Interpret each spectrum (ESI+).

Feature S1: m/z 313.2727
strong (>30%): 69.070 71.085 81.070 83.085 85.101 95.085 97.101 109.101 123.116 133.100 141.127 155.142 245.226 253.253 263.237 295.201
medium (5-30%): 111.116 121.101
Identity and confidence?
The ion is C19H37O3+. Class: Fatty Acyls. Confidence 0.99. Observed at 592 s.
Fragment ions: m/z 69.070 C5H9+; m/z 71.085 C5H11+; m/z 81.070 C6H9+; m/z 83.085 C6H11+; m/z 85.101 C6H13+; m/z 95.085 C7H11+; m/z 97.101 C7H13+; m/z 109.101 C8H13+; m/z 111.116 C8H15+; m/z 121.101 C9H13+ loss of C10H24O3; m/z 123.116 C9H15+ loss of C10H22O3; m/z 133.100 C10H13+ loss of C9H24O3; m/z 141.127 C9H17O+ loss of C10H20O2; m/z 155.142 C10H19O+ loss of C9H18O2; m/z 245.226 C18H29+ loss of CH8O3; m/z 253.253 C17H33O+ loss of C2H4O2; m/z 263.237 C18H31O+ loss of CH6O2

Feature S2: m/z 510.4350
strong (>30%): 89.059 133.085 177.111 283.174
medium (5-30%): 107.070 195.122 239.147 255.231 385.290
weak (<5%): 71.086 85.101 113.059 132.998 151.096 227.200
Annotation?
Likely formula C27H56O7 ([M+NH4]+, ion C27H60NO7+). Confidence 0.97. Observed at 622 s.
Fragment ions: m/z 71.086 C5H11+; m/z 107.070 C4H11O3+; m/z 195.122 C8H19O5+; m/z 227.200 C14H27O2+; m/z 239.147 C10H23O6+; m/z 255.231 C16H31O2+; m/z 283.174 C12H27O7+
Candidates for C27H56O7 [M+NH4]+, with the chance of each: CCCCCCCCCCCCCCCOCCOCCOCCOCCOCCOCCO 46%; something else 54%

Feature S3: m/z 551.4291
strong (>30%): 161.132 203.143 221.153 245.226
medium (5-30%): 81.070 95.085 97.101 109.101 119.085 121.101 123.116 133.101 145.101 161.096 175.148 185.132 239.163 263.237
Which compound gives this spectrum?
Ion formula probably C33H59O6+. Confidence 0.63. Observed at 668 s.
Fragment ions: m/z 81.070 C6H9+; m/z 95.085 C7H11+; m/z 97.101 C7H13+; m/z 109.101 C8H13+; m/z 119.085 C9H11+; m/z 121.101 C9H13+; m/z 123.116 C9H15+; m/z 133.101 C10H13+; m/z 145.101 C11H13+; m/z 161.096 C11H13O+; m/z 161.132 C12H17+; m/z 175.148 C13H19+; m/z 185.132 C14H17+; m/z 203.143 C14H19O+; m/z 221.153 C14H21O2+; m/z 239.163 C14H23O3+; m/z 245.226 C18H29+

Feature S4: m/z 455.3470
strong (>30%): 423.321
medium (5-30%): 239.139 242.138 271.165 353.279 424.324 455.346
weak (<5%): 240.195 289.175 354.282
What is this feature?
Ion formula probably C25H47N2O5+. Confidence 0.82. Observed at 657 s.
Fragment ions: m/z 239.139 C12H19N2O3+; m/z 240.195 C14H26NO2+; m/z 242.138 C12H20NO4+; m/z 271.165 C13H23N2O4+ loss of C12H24O; m/z 353.279 C20H37N2O3+ loss of C5H10O2; m/z 423.321 C24H43N2O4+ loss of CH4O; m/z 455.346 C25H47N2O5+ (precursor)

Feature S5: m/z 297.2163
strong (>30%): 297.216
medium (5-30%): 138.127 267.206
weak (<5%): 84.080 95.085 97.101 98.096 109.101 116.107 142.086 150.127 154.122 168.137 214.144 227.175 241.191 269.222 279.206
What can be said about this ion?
Ion formula probably C16H29N2O3+. Confidence 0.78. Observed at 660 s.
Fragment ions: m/z 84.080 C5H10N+; m/z 95.085 C7H11+; m/z 97.101 C7H13+; m/z 98.096 C6H12N+ loss of C10H17NO3; m/z 109.101 C8H13+ loss of C8H16N2O3; m/z 116.107 C6H14NO+ loss of C10H15NO2; m/z 138.127 C9H16N+ loss of C7H13NO3; m/z 142.086 C7H12NO2+ loss of C9H17NO; m/z 150.127 C10H16N+ loss of C6H13NO3; m/z 154.122 C9H16NO+ loss of C7H13NO2; m/z 168.137 C10H18NO+ loss of C6H11NO2; m/z 214.144 C11H20NO3+ loss of C5H9N; m/z 227.175 C12H23N2O2+ loss of C4H6O; m/z 241.191 C13H25N2O2+ loss of C3H4O; m/z 267.206 C15H27N2O2+ loss of CH2O; m/z 269.222 C15H29N2O2+ loss of CO; m/z 279.206 C16H27N2O2+ loss of H2O; m/z 297.216 C16H29N2O3+ (precursor)

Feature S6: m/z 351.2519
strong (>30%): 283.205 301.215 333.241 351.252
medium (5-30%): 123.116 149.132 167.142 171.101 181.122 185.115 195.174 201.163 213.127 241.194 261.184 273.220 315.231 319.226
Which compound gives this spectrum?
The ion is C21H35O4+. Class: Prenol lipids. Confidence 1.00. Observed at 597 s.
Fragment ions: m/z 123.116 C9H15+; m/z 149.132 C11H17+; m/z 167.142 C11H19O+ loss of C10H16O3; m/z 171.101 C9H15O3+ loss of C12H20O; m/z 181.122 C11H17O2+ loss of C10H18O2; m/z 195.174 C13H23O+ loss of C8H12O3; m/z 201.163 C15H21+ loss of C6H14O4; m/z 241.194 C18H25+ loss of C3H10O4; m/z 261.184 C17H25O2+ loss of C4H10O2; m/z 273.220 C19H29O+ loss of C2H6O3; m/z 283.205 C20H27O+ loss of CH8O3; m/z 301.215 C20H29O2+ loss of CH6O2; m/z 315.231 C21H31O2+ loss of 2 H2O; m/z 319.226 C20H31O3+ loss of CH4O; m/z 333.241 C21H33O3+ loss of H2O; m/z 351.252 C21H35O4+ (precursor)

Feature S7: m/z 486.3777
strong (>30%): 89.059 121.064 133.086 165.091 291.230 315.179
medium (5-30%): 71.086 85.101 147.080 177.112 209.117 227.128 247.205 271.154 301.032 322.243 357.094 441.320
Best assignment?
Likely formula C27H48O6 ([M+NH4]+, ion C27H52NO6+). Class: Benzene and substituted derivatives. Confidence 0.94. Observed at 596 s.
Fragment ions: m/z 71.086 C5H11+; m/z 85.101 C6H13+; m/z 121.064 C8H9O+; m/z 147.080 C10H11O+; m/z 165.091 C10H13O2+; m/z 209.117 C12H17O3+; m/z 227.128 C12H19O4+; m/z 247.205 C17H27O+; m/z 271.154 C14H23O5+; m/z 315.179 C16H27O6+ loss of C11H25N; m/z 441.320 C25H45O6+ loss of C2H7N

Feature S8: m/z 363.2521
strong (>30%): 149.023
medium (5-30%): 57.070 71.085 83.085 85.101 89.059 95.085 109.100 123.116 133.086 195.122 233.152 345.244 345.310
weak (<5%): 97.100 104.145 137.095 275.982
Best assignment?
Likely formula C22H34O4 ([M+H]+, ion C22H35O4+). Confidence 0.94. Observed at 657 s.
Fragment ions: m/z 57.070 C4H9+; m/z 71.085 C5H11+; m/z 83.085 C6H11+; m/z 85.101 C6H13+; m/z 95.085 C7H11+; m/z 97.100 C7H13+; m/z 109.100 C8H13+; m/z 123.116 C9H15+; m/z 137.095 C9H13O+; m/z 149.023 C8H5O3+

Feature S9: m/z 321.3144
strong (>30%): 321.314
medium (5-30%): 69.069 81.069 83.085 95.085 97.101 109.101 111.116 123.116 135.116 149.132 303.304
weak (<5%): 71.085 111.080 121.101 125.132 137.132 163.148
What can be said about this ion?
The ion is C22H41O+. Class: Fatty Acyls. Confidence 1.00. Observed at 686 s.
Fragment ions: m/z 69.069 C5H9+; m/z 71.085 C5H11+; m/z 81.069 C6H9+; m/z 83.085 C6H11+; m/z 95.085 C7H11+; m/z 97.101 C7H13+; m/z 109.101 C8H13+; m/z 111.080 C7H11O+; m/z 111.116 C8H15+; m/z 121.101 C9H13+; m/z 123.116 C9H15+ loss of C13H26O; m/z 125.132 C9H17+ loss of C13H24O; m/z 135.116 C10H15+ loss of C12H26O; m/z 137.132 C10H17+ loss of C12H24O; m/z 149.132 C11H17+ loss of C11H24O; m/z 163.148 C12H19+ loss of C10H22O; m/z 303.304 C22H39+ loss of H2O; m/z 321.314 C22H41O+ (precursor)

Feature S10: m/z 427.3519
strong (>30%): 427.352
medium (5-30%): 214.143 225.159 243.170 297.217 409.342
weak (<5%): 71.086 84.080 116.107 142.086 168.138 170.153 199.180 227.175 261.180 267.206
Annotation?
Ion formula probably C24H47N2O4+. Confidence 0.88. Observed at 662 s.
Fragment ions: m/z 84.080 C5H10N+; m/z 116.107 C6H14NO+; m/z 142.086 C7H12NO2+; m/z 199.180 C11H23N2O+; m/z 214.143 C11H20NO3+; m/z 225.159 C12H21N2O2+; m/z 227.175 C12H23N2O2+; m/z 243.170 C12H23N2O3+ loss of C12H24O; m/z 261.180 C12H25N2O4+ loss of C12H22; m/z 297.217 C16H29N2O3+ loss of C8H18O; m/z 409.342 C24H45N2O3+ loss of H2O; m/z 427.352 C24H47N2O4+ (precursor)

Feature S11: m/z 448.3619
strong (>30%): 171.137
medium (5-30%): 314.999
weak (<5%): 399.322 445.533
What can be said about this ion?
The ion is C24H50NO6+. Confidence 0.92. Observed at 633 s.
Fragment ions: m/z 171.137 C10H19O2+

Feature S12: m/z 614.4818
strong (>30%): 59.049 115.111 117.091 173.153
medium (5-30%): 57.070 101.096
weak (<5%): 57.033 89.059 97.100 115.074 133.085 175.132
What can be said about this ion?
Likely formula C31H64O10 ([M+NH4]+, ion C31H68NO10+). Class: Organooxygen compounds. Confidence 0.94. Observed at 602 s.
Fragment ions: m/z 57.070 C4H9+; m/z 59.049 C3H7O+; m/z 101.096 C6H13O+; m/z 115.111 C7H15O+; m/z 117.091 C6H13O2+; m/z 133.085 C6H13O3+; m/z 173.153 C10H21O2+
Candidates for C31H64O10 [M+NH4]+, with the chance of each: CCCCOCC(C)OCC(C)OCC(C)OCC(C)OCC(C)OCC(C)OCC(C)OCC(C)OCC(C)O 46%; CCCCOC(C)COC(C)COC(C)COC(C)COC(C)COC(C)COC(C)COC(C)COC(C)CO 9%; something else 45%

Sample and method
Source given for the study: environmental samples
Instrument: LTQ Orbitrap Elite
Study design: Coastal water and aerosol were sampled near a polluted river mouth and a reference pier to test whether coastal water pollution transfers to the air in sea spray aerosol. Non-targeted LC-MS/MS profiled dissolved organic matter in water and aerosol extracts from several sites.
Sample metadata: material: aerosol; latitude and longitude as deposited: 32.87 N, 117.25 W; setting: coastal air; method: LC-MS/MS positive mode, LTQ Orbitrap Elite
Dataset: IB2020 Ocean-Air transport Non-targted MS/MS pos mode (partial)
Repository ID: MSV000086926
